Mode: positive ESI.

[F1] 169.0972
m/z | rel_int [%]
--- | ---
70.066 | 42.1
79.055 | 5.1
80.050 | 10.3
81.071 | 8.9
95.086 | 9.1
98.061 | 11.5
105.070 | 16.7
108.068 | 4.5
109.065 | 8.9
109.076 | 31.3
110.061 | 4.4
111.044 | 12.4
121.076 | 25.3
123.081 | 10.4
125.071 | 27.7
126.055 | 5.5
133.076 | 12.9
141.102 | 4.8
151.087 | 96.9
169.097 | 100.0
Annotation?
Composition C8H13N2O2+; not identified further. Elutes at 7.0 min.
Annotated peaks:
  70.066 C4H8N+ (loss of C4H5NO2)
  79.055 C6H7+ (loss of C2H6N2O2)
  80.050 C5H6N+ (loss of C3H7NO2)
  81.071 C6H9+ (loss of C2H4N2O2)
  95.086 C7H11+ (loss of CH2N2O2)
  98.061 C5H8NO+ (loss of C3H5NO)
  109.065 C7H9O+ (loss of CH4N2O)
  109.076 C6H9N2+ (loss of C2H4O2)
  110.061 C6H8NO+ (loss of C2H5NO)
  111.044 C6H7O2+ (loss of C2H6N2)
  121.076 C7H9N2+ (loss of CH4O2)
  125.071 C6H9N2O+ (loss of C2H4O)
  126.055 C6H8NO2+ (loss of C2H5N)
  133.076 C8H9N2+ (loss of 2 H2O)
  141.102 C7H13N2O+ (loss of CO)
  151.087 C8H11N2O+ (loss of H2O)
  169.097 C8H13N2O2+ (precursor)

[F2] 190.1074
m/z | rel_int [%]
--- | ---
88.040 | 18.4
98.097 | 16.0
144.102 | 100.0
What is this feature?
Composition C8H16NO4+; not identified further. Elutes at 7.1 min.
Annotated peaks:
  88.040 C3H6NO2+
  98.097 C6H12N+ (loss of C2H4O4)
  144.102 C7H14NO2+ (loss of CH2O2)

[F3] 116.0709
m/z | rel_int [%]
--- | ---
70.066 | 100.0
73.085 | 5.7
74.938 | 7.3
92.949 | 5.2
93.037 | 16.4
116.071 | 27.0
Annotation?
Composition C5H10NO2+; not identified further. May be an in-source fragment. Elutes at 7.1 min.
Annotated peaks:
  70.066 C4H8N+ (loss of CH2O2)
  116.071 C5H10NO2+ (precursor)

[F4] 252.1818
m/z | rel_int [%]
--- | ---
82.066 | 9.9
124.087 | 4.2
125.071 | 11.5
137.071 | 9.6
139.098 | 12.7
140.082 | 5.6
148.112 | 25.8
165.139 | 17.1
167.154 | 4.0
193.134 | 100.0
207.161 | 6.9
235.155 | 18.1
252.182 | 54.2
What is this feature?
Best ion formula, uncertain: C12H22N5O+. Elutes at 7.1 min.
Annotated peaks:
  82.066 C5H8N+
  124.087 C6H10N3+
  125.071 C6H9N2O+
  137.071 C7H9N2O+
  139.098 C6H11N4+
  140.082 C6H10N3O+
  148.112 C10H14N+
  165.139 C10H17N2+ (loss of C2H5N3O)
  167.154 C10H19N2+ (loss of C2H3N3O)
  193.134 C11H17N2O+ (loss of CH5N3)
  207.161 C11H19N4+ (loss of CH3NO)
  235.155 C12H19N4O+ (loss of NH3)
  252.182 C12H22N5O+ (precursor)

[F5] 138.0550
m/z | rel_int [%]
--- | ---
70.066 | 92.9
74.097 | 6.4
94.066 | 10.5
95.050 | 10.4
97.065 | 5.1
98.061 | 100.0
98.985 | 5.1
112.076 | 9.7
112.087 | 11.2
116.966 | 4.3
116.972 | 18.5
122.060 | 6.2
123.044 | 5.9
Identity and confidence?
Composition C7H8NO2+; not identified further. May be an in-source fragment. Elutes at 7.1 min.
Annotated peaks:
  94.066 C6H8N+ (loss of CO2)
  95.050 C6H7O+ (loss of HNCO)

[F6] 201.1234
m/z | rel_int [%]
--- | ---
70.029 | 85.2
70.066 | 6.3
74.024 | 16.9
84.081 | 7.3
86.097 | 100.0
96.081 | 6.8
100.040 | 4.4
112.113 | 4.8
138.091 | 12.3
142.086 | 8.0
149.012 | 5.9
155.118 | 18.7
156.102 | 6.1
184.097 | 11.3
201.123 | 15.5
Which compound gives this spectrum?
C9H17N2O3+; most likely C9H16N2O3 as [M+H]+. No structure assigned. Likely class: Carboxylic acids and derivatives. Elutes at 7.1 min.
Annotated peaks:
  70.029 C3H4NO+
  70.066 C4H8N+
  74.024 C2H4NO2+
  84.081 C5H10N+
  86.097 C5H12N+
  96.081 C6H10N+
  100.040 C4H6NO2+
  112.113 C7H14N+ (loss of C2H3NO3)
  138.091 C8H12NO+ (loss of CH5NO2)
  142.086 C7H12NO2+ (loss of C2H5NO)
  155.118 C8H15N2O+ (loss of CH2O2)
  156.102 C8H14NO2+ (loss of CH3NO)
  184.097 C9H14NO3+ (loss of NH3)
  201.123 C9H17N2O3+ (precursor)

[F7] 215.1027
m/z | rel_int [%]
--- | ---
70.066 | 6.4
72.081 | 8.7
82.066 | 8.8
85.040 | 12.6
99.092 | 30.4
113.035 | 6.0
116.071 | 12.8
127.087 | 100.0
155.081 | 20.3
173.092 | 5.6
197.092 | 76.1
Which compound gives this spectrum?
C9H15N2O4+; most likely C9H14N2O4 as [M+H]+. No structure assigned. Likely class: Carboxylic acids and derivatives. Elutes at 7.1 min.
Possible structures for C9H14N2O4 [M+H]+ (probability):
  Cairomycin A, CC(C)C1NC(=O)C(CC(=O)O)NC1=O (10%)
  other (90%)
Annotated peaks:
  70.066 C4H8N+
  72.081 C4H10N+
  82.066 C5H8N+
  85.040 C3H5N2O+
  99.092 C5H11N2+
  113.035 C4H5N2O2+
  116.071 C5H10NO2+ (loss of C4H5NO2)
  127.087 C6H11N2O+ (loss of C3H4O3)
  155.081 C7H11N2O2+ (loss of C2H4O2)
  173.092 C7H13N2O3+ (loss of C2H2O)
  197.092 C9H13N2O3+ (loss of H2O)

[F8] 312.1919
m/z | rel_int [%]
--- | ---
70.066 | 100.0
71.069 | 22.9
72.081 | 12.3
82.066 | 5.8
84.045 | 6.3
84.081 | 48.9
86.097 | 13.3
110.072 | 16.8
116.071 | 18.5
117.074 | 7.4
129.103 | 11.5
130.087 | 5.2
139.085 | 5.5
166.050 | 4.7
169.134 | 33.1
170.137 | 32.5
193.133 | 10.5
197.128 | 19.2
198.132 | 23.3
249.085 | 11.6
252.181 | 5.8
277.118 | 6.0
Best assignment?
C15H26N3O4+; most likely C15H25N3O4 as [M+H]+. No structure assigned. Elutes at 7.1 min.
Annotated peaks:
  70.066 C4H8N+
  72.081 C4H10N+
  82.066 C5H8N+
  84.045 C4H6NO+
  84.081 C5H10N+
  86.097 C5H12N+
  110.072 C5H8N3+
  116.071 C5H10NO2+
  129.103 C6H13N2O+
  130.087 C6H12NO2+
  166.050 C8H8NO3+
  169.134 C9H17N2O+
  197.128 C10H17N2O2+

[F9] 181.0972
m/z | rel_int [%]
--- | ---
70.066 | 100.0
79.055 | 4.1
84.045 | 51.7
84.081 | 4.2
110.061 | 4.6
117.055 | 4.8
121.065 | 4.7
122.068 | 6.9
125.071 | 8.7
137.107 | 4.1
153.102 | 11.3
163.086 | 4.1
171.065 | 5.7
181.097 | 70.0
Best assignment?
Composition C9H13N2O2+; not identified further. Elutes at 7.1 min.
Annotated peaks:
  70.066 C4H8N+
  79.055 C6H7+
  84.045 C4H6NO+ (loss of C5H7NO)
  84.081 C5H10N+ (loss of C4H3NO2)
  110.061 C6H8NO+ (loss of C3H5NO)
  121.065 C8H9O+ (loss of CH4N2O)
  125.071 C6H9N2O+ (loss of C3H4O)
  137.107 C8H13N2+ (loss of CO2)
  153.102 C8H13N2O+ (loss of CO)
  163.086 C9H11N2O+ (loss of H2O)
  181.097 C9H13N2O2+ (precursor)

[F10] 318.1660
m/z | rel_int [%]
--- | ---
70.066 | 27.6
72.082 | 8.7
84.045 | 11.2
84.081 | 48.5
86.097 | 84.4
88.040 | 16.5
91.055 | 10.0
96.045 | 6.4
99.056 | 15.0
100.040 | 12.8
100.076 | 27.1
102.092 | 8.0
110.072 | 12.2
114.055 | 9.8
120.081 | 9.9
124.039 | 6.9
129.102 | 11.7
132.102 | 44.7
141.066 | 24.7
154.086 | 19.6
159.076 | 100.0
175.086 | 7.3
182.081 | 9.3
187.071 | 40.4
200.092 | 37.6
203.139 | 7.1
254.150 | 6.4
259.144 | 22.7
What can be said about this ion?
C13H24N3O6+; most likely C13H23N3O6 as [M+H]+. No structure assigned. Elutes at 7.2 min.
Possible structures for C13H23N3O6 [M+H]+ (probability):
  Glu-Gly-Ile, CCC(C)C(NC(=O)CNC(=O)C(N)CCC(=O)O)C(=O)O (9%)
  Glu-Gly-Leu, CC(C)CC(NC(=O)CNC(=O)C(N)CCC(=O)O)C(=O)O (4%)
  Gly-Glu-Ile, CCC(C)C(NC(=O)C(CCC(=O)O)NC(=O)CN)C(=O)O (4%)
  Gly-Glu-Leu, CC(C)CC(NC(=O)C(CCC(=O)O)NC(=O)CN)C(=O)O (3%)
  other (80%)
Annotated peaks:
  70.066 C4H8N+
  72.082 C4H10N+
  84.045 C4H6NO+
  84.081 C5H10N+
  86.097 C5H12N+
  88.040 C3H6NO2+
  91.055 C7H7+
  96.045 C5H6NO+
  99.056 C4H7N2O+
  100.040 C4H6NO2+
  100.076 C5H10NO+
  102.092 C5H12NO+
  110.072 C5H8N3+
  114.055 C5H8NO2+
  120.081 C8H10N+
  124.039 C6H6NO2+
  129.102 C6H13N2O+
  132.102 C6H14NO2+
  141.066 C6H9N2O2+
  154.086 C8H12NO2+
  159.076 C6H11N2O3+
  175.086 C10H11N2O+
  182.081 C9H12NO3+
  187.071 C7H11N2O4+
  200.092 C9H14NO4+
  203.139 C9H19N2O3+
  254.150 C12H20N3O3+ (loss of CH2O2 + H2O)

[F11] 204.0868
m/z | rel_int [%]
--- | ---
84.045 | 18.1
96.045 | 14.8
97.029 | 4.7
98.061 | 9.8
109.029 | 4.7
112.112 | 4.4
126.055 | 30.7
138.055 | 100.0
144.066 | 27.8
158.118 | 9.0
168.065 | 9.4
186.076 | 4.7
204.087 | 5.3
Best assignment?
Composition C8H14NO5+; not identified further. Likely class: Organooxygen compounds. May be an in-source fragment. Elutes at 7.2 min.
Annotated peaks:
  84.045 C4H6NO+
  96.045 C5H6NO+
  97.029 C5H5O2+
  98.061 C5H8NO+
  109.029 C6H5O2+ (loss of C2H9NO3)
  126.055 C6H8NO2+ (loss of C2H6O3)
  138.055 C7H8NO2+ (loss of CH6O3)
  144.066 C6H10NO3+ (loss of C2H4O2)
  168.065 C8H10NO3+ (loss of 2 H2O)
  186.076 C8H12NO4+ (loss of H2O)
  204.087 C8H14NO5+ (precursor)

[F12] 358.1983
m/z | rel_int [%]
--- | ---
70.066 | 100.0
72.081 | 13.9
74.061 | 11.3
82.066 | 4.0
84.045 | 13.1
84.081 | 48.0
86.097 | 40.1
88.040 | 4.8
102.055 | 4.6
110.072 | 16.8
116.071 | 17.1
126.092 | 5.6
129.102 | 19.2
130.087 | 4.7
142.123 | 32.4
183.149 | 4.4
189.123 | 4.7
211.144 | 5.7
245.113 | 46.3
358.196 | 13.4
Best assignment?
C16H28N3O6+; most likely C16H27N3O6 as [M+H]+. No structure assigned. Elutes at 7.3 min.
Annotated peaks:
  70.066 C4H8N+
  72.081 C4H10N+
  74.061 C3H8NO+
  82.066 C5H8N+
  84.045 C4H6NO+
  84.081 C5H10N+
  86.097 C5H12N+
  88.040 C3H6NO2+
  102.055 C4H8NO2+
  110.072 C5H8N3+
  116.071 C5H10NO2+
  126.092 C7H12NO+
  129.102 C6H13N2O+
  130.087 C6H12NO2+
  142.123 C8H16NO+
  183.149 C10H19N2O+
  189.123 C8H17N2O3+
  211.144 C11H19N2O2+
  245.113 C10H17N2O5+
  358.196 C16H28N3O6+ (precursor)

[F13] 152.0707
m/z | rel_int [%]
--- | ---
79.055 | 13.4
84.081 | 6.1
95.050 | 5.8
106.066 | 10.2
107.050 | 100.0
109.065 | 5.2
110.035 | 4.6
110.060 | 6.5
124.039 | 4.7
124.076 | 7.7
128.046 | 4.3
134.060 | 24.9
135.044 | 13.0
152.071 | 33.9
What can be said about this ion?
Composition C8H10NO2+; not identified further. Likely class: Phenols. Elutes at 7.3 min.
Annotated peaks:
  79.055 C6H7+ (loss of C2H3NO2)
  95.050 C6H7O+ (loss of C2H3NO)
  106.066 C7H8N+ (loss of CH2O2)
  107.050 C7H7O+ (loss of CH3NO)
  109.065 C7H9O+ (loss of HNCO)
  110.060 C6H8NO+ (loss of C2H2O)
  124.039 C6H6NO2+ (loss of C2H4)
  124.076 C7H10NO+ (loss of CO)
  134.060 C8H8NO+ (loss of H2O)
  135.044 C8H7O2+ (loss of NH3)
  152.071 C8H10NO2+ (precursor)

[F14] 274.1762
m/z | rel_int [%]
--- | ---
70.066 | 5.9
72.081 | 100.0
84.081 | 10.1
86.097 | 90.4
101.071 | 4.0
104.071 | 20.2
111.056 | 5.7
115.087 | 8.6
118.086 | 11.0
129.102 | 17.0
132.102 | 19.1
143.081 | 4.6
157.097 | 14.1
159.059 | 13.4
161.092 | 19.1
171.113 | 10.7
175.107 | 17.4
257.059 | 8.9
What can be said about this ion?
C12H24N3O4+; most likely C12H23N3O4 as [M+H]+. No structure assigned. Elutes at 7.3 min.
Possible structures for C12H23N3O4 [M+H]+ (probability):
  Val-Gly-Val, CC(C)C(N)C(=O)NCC(=O)NC(C(=O)O)C(C)C (39%)
  Gly-Val-Val, CC(C)C(NC(=O)C(NC(=O)CN)C(C)C)C(=O)O (4%)
  other (57%)
Annotated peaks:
  70.066 C4H8N+
  72.081 C4H10N+
  84.081 C5H10N+
  86.097 C5H12N+
  101.071 C4H9N2O+
  104.071 C4H10NO2+
  111.056 C5H7N2O+
  115.087 C5H11N2O+
  118.086 C5H12NO2+
  129.102 C6H13N2O+
  132.102 C6H14NO2+
  143.081 C6H11N2O2+
  157.097 C7H13N2O2+
  161.092 C6H13N2O3+
  171.113 C8H15N2O2+
  175.107 C7H15N2O3+ (loss of C5H9NO)

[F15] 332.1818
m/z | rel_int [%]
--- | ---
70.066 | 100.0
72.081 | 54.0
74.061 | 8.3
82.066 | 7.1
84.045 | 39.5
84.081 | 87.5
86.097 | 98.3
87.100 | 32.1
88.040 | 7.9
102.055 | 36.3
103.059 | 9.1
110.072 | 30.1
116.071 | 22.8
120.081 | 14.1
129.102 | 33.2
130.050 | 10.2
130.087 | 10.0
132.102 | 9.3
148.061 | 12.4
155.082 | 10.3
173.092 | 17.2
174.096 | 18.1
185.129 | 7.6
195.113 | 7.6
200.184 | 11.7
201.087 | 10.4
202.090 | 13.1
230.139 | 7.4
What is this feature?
C14H26N3O6+; most likely C14H25N3O6 as [M+H]+. No structure assigned. Elutes at 7.3 min.
Possible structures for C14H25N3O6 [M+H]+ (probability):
  Glu-Ala-Leu, CC(C)CC(NC(=O)C(C)NC(=O)C(N)CCC(=O)O)C(=O)O (17%)
  Glu-Ala-Ile, CCC(C)C(NC(=O)C(C)NC(=O)C(N)CCC(=O)O)C(=O)O (12%)
  other (71%)
Annotated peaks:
  70.066 C4H8N+
  72.081 C4H10N+
  74.061 C3H8NO+
  82.066 C5H8N+
  84.045 C4H6NO+
  84.081 C5H10N+
  86.097 C5H12N+
  88.040 C3H6NO2+
  102.055 C4H8NO2+
  110.072 C5H8N3+
  116.071 C5H10NO2+
  120.081 C8H10N+
  129.102 C6H13N2O+
  130.050 C5H8NO3+
  130.087 C6H12NO2+
  132.102 C6H14NO2+
  148.061 C5H10NO4+
  155.082 C7H11N2O2+
  173.092 C7H13N2O3+
  185.129 C9H17N2O2+
  195.113 C10H15N2O2+
  201.087 C8H13N2O4+
  230.139 C11H20NO4+

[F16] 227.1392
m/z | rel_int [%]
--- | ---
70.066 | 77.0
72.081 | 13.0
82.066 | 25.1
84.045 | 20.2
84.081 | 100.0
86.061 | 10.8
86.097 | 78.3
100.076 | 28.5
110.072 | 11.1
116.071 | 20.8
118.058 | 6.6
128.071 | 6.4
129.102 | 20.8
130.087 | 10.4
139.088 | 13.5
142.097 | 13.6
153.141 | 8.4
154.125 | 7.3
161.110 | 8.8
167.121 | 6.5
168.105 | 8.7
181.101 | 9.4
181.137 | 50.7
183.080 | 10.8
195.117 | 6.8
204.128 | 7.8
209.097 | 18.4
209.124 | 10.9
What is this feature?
C11H19N2O3+; most likely C11H18N2O3 as [M+H]+. No structure assigned. Elutes at 7.4 min.
Annotated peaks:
  70.066 C4H8N+
  72.081 C4H10N+
  82.066 C5H8N+
  84.045 C4H6NO+
  84.081 C5H10N+
  86.061 C4H8NO+
  86.097 C5H12N+
  100.076 C5H10NO+
  116.071 C5H10NO2+
  128.071 C6H10NO2+ (loss of C5H9NO)
  129.102 C6H13N2O+ (loss of C5H6O2)
  130.087 C6H12NO2+ (loss of C5H7NO)

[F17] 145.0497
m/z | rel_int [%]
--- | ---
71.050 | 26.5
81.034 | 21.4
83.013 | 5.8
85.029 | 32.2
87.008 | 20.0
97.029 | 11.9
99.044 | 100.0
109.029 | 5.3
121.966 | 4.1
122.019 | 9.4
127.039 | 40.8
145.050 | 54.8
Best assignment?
Composition C6H9O4+; not identified further. Elutes at 7.4 min.
Annotated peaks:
  71.050 C4H7O+ (loss of C2H2O3)
  81.034 C5H5O+ (loss of CH2O2 + H2O)
  83.013 C4H3O2+ (loss of C2H6O2)
  85.029 C4H5O2+ (loss of C2H4O2)
  87.008 C3H3O3+ (loss of C3H6O)
  97.029 C5H5O2+ (loss of CH4O2)
  99.044 C5H7O2+ (loss of CH2O2)
  109.029 C6H5O2+ (loss of 2 H2O)
  127.039 C6H7O3+ (loss of H2O)
  145.050 C6H9O4+ (precursor)

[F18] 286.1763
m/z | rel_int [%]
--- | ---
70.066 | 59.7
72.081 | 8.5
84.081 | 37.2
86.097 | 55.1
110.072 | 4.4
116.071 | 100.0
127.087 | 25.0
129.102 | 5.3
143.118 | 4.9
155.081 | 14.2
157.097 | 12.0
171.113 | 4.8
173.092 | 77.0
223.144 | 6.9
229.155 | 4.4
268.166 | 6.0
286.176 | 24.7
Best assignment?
C13H24N3O4+; most likely C13H23N3O4 as [M+H]+. No structure assigned. Elutes at 7.5 min.
Possible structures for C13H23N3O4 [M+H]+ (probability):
  Gly-Pro-Ile, CCC(C)C(NC(=O)C1CCCN1C(=O)CN)C(=O)O (14%)
  Gly-Pro-Leu, CC(C)CC(NC(=O)C1CCCN1C(=O)CN)C(=O)O (10%)
  other (76%)
Annotated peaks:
  70.066 C4H8N+
  72.081 C4H10N+
  84.081 C5H10N+
  86.097 C5H12N+
  110.072 C5H8N3+
  116.071 C5H10NO2+
  127.087 C6H11N2O+
  129.102 C6H13N2O+
  143.118 C7H15N2O+
  155.081 C7H11N2O2+
  157.097 C7H13N2O2+
  171.113 C8H15N2O2+
  173.092 C7H13N2O3+
  223.144 C12H19N2O2+ (loss of CH5NO2)
  229.155 C11H21N2O3+ (loss of C2H3NO)
  268.166 C13H22N3O3+ (loss of H2O)
  286.176 C13H24N3O4+ (precursor)

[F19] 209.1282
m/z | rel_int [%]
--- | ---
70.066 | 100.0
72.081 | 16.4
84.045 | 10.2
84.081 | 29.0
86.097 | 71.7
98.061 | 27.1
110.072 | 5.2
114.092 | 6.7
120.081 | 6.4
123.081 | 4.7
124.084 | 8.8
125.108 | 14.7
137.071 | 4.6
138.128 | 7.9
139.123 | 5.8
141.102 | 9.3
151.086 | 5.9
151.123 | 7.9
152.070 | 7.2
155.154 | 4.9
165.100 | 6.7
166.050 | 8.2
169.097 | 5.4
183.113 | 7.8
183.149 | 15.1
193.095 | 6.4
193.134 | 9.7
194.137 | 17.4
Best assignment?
Composition C11H17N2O2+; not identified further. Elutes at 7.5 min.
Annotated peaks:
  70.066 C4H8N+
  72.081 C4H10N+
  84.045 C4H6NO+
  84.081 C5H10N+
  86.097 C5H12N+
  98.061 C5H8NO+
  114.092 C6H12NO+ (loss of C5H5NO)
  120.081 C8H10N+ (loss of C3H7NO2)
  123.081 C8H11O+ (loss of C3H6N2O)
  125.108 C7H13N2+ (loss of C4H4O2)
  137.071 C7H9N2O+ (loss of C4H8O)
  138.128 C9H16N+ (loss of C2HNO2)
  139.123 C8H15N2+ (loss of C3H2O2)
  141.102 C7H13N2O+ (loss of C4H4O)
  151.086 C8H11N2O+ (loss of C3H6O)
  151.123 C9H15N2+ (loss of C2H2O2)
  152.070 C8H10NO2+ (loss of C3H7N)
  169.097 C8H13N2O2+ (loss of C3H4)
  183.113 C9H15N2O2+ (loss of C2H2)

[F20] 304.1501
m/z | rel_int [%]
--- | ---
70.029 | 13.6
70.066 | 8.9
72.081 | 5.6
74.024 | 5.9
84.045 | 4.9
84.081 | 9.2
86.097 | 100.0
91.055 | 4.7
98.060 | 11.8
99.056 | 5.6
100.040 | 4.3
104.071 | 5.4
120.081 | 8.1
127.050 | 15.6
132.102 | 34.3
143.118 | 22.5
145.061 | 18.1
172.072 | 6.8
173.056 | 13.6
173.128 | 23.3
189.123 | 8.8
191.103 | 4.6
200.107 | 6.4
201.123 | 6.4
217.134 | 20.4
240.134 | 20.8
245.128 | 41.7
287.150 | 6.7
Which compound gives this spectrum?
C12H22N3O6+; most likely C12H21N3O6 as [M+H]+. No structure assigned. Likely class: Polypeptides. Elutes at 7.5 min.
Possible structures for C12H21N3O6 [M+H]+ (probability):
  Asp-Gly-Leu, CC(C)CC(NC(=O)CNC(=O)C(N)CC(=O)O)C(=O)O (14%)
  Asp-Gly-Ile, CCC(C)C(NC(=O)CNC(=O)C(N)CC(=O)O)C(=O)O (8%)
  other (78%)
Annotated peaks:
  70.029 C3H4NO+
  70.066 C4H8N+
  72.081 C4H10N+
  74.024 C2H4NO2+
  84.045 C4H6NO+
  84.081 C5H10N+
  86.097 C5H12N+
  91.055 C7H7+
  98.060 C5H8NO+
  99.056 C4H7N2O+
  100.040 C4H6NO2+
  104.071 C4H10NO2+
  120.081 C8H10N+
  127.050 C5H7N2O2+
  132.102 C6H14NO2+
  143.118 C7H15N2O+
  145.061 C5H9N2O3+
  172.072 C6H10N3O3+
  173.056 C6H9N2O4+
  173.128 C8H17N2O2+
  189.123 C8H17N2O3+
  191.103 C7H15N2O4+
  201.123 C9H17N2O3+
  240.134 C11H18N3O3+ (loss of CH2O2 + H2O)

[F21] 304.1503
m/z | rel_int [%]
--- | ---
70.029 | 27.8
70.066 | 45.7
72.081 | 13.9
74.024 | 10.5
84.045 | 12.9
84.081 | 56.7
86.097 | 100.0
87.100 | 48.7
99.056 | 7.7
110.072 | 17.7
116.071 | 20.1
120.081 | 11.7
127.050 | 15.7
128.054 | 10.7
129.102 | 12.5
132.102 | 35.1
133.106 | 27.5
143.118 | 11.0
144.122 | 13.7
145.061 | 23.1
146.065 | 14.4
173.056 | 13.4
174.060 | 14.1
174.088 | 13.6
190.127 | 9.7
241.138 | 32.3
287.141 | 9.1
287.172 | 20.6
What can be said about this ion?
C12H22N3O6+; most likely C12H21N3O6 as [M+H]+. No structure assigned. Elutes at 7.6 min.
Annotated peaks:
  70.029 C3H4NO+
  70.066 C4H8N+
  72.081 C4H10N+
  74.024 C2H4NO2+
  84.045 C4H6NO+
  84.081 C5H10N+
  86.097 C5H12N+
  99.056 C4H7N2O+
  110.072 C5H8N3+
  116.071 C5H10NO2+
  120.081 C8H10N+
  127.050 C5H7N2O2+
  129.102 C6H13N2O+
  132.102 C6H14NO2+
  143.118 C7H15N2O+
  145.061 C5H9N2O3+
  173.056 C6H9N2O4+
  174.088 C6H12N3O3+

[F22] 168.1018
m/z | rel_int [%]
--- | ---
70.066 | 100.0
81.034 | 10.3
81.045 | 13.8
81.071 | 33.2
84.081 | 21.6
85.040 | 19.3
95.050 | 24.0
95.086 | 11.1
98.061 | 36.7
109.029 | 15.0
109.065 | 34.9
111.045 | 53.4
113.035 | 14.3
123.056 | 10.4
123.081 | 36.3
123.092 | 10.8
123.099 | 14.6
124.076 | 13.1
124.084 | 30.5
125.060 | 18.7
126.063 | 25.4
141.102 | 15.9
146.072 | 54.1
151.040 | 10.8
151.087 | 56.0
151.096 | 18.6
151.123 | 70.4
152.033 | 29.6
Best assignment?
Composition C9H14NO2+; not identified further. Elutes at 7.7 min.
Possible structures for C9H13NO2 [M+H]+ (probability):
  Azaspirodecanedione, O=C1CC2(CCCC2)CC(=O)N1 (10%)
  2,6-dimethyl-2,6,7,8-tetrahydro-1H-pyrrolizine-3,5-dione, CC1CC2CC(C)C(=O)N2C1=O (4%)
  other (86%)
Annotated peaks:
  70.066 C4H8N+ (loss of C5H6O2)
  81.034 C5H5O+ (loss of C4H9NO)
  81.071 C6H9+ (loss of C3H5NO2)
  84.081 C5H10N+ (loss of C4H4O2)
  95.050 C6H7O+ (loss of C3H7NO)
  95.086 C7H11+ (loss of C2H3NO2)
  98.061 C5H8NO+ (loss of C4H6O)
  109.029 C6H5O2+ (loss of C3H9N)
  109.065 C7H9O+ (loss of C2H5NO)
  111.045 C6H7O2+ (loss of C3H7N)
  123.081 C8H11O+ (loss of CH3NO)
  124.076 C7H10NO+ (loss of C2H4O)
  125.060 C7H9O2+ (loss of C2H5N)

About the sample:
Sample origin: Streptomyces cattleya
Acquired on: Q Exactive
Study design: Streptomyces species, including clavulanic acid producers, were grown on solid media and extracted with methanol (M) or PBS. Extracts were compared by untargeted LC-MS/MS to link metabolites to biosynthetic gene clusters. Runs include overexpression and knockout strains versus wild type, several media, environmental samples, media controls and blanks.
Sample: genotype: wild type; medium: R5A; extract: PBS
Title: Comparative genomics metabolomics analysis of Streptomyces species
